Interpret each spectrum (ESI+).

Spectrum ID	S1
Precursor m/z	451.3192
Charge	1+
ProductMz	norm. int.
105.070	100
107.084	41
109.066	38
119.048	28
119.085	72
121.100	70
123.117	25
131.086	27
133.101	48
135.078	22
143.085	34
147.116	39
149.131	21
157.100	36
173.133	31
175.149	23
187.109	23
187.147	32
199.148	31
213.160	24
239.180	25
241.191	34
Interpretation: Ion formula C30H43O3+; adduct and structure open. Confidence 0.95. Observed at 8.8 min.
Peak assignments: 199.148: C15H19+; 187.147: C14H19+; 157.100: C12H13+; 149.131: C11H17+; 147.116: C11H15+; 143.085: C11H11+; 131.086: C10H11+; 123.117: C9H15+; 119.085: C9H11+; 119.048: C8H7O+; 107.084: C8H11+; 105.070: C8H9+

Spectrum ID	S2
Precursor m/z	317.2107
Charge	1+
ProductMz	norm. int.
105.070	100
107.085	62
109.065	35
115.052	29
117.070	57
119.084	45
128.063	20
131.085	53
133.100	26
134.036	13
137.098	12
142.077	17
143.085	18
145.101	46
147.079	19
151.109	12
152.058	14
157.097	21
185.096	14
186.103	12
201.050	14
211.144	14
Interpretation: C20H29O3+; most likely C20H28O3 as [M+H]+. No structure assigned. Confidence 0.77. Observed at 8.9 min.
Peak assignments: 186.103: C13H14O+•; 185.096: C13H13O+; 147.079: C10H11O+; 145.101: C11H13+; 143.085: C11H11+; 142.077: C11H10+•; 134.036: C8H6O2+•; 131.085: C10H11+; 119.084: C9H11+; 117.070: C9H9+; 107.085: C8H11+; 105.070: C8H9+

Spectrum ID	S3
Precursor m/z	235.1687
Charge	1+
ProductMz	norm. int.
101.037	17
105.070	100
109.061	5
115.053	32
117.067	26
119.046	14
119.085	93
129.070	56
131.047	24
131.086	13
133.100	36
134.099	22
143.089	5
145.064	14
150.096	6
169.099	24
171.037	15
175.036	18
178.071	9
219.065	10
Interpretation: Ion formula C15H23O2+; adduct and structure open. Confidence 0.99. Observed at 9.0 min.
Peak assignments: 131.086: C10H11+; 119.085: C9H11+; 115.053: C9H7+; 105.070: C8H9+; 101.037: C8H5+

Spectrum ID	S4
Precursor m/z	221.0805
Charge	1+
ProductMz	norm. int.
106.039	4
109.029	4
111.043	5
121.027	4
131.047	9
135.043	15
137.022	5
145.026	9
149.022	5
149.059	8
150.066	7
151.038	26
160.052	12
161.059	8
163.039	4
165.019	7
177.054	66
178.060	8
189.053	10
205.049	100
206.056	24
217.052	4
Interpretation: C12H13O4+; most likely C12H12O4 as [M+H]+. No structure assigned. Confidence 0.92. Observed at 8.9 min.
Peak assignments: 206.056: C11H10O4+•; 205.049: C11H9O4+; 189.053: C11H9O3+; 177.054: C10H9O3+; 163.039: C9H7O3+; 161.059: C10H9O2+; 160.052: C10H8O2+•; 151.038: C8H7O3+; 149.059: C9H9O2+; 149.022: C8H5O3+; 137.022: C7H5O3+; 135.043: C8H7O2+; 111.043: C6H7O2+; 109.029: C6H5O2+
Candidates for C12H12O4 [M+H]+, with the chance of each: 3,7-dimethoxy-2-methylchromen-4-one, COc1ccc2c(=O)c(OC)c(C)oc2c1, p=0.16; not listed, p=0.84

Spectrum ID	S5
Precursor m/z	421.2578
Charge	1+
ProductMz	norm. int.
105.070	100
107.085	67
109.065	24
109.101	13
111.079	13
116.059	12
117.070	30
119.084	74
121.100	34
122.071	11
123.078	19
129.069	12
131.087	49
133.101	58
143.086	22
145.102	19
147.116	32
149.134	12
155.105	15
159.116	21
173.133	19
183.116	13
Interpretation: Ion formula C24H37O6+; adduct and structure open. Confidence 0.93. Observed at 9.0 min.
Peak assignments: 183.116: C14H15+; 159.116: C12H15+; 147.116: C11H15+; 143.086: C11H11+; 129.069: C10H9+; 122.071: C8H10O+•; 119.084: C9H11+; 117.070: C9H9+; 109.101: C8H13+; 109.065: C7H9O+; 107.085: C8H11+; 105.070: C8H9+

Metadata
Sample origin: Oldenlandia diffusa
Acquired on: 6545 Q-TOF LC/MS
Preparation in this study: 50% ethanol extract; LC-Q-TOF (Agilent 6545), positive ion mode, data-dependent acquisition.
Material: herbal medicine (traditional Chinese medicine) extract
Extract: 50% ethanol
Study: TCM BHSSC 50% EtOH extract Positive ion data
Keywords: TCM, 50% EtOH extract
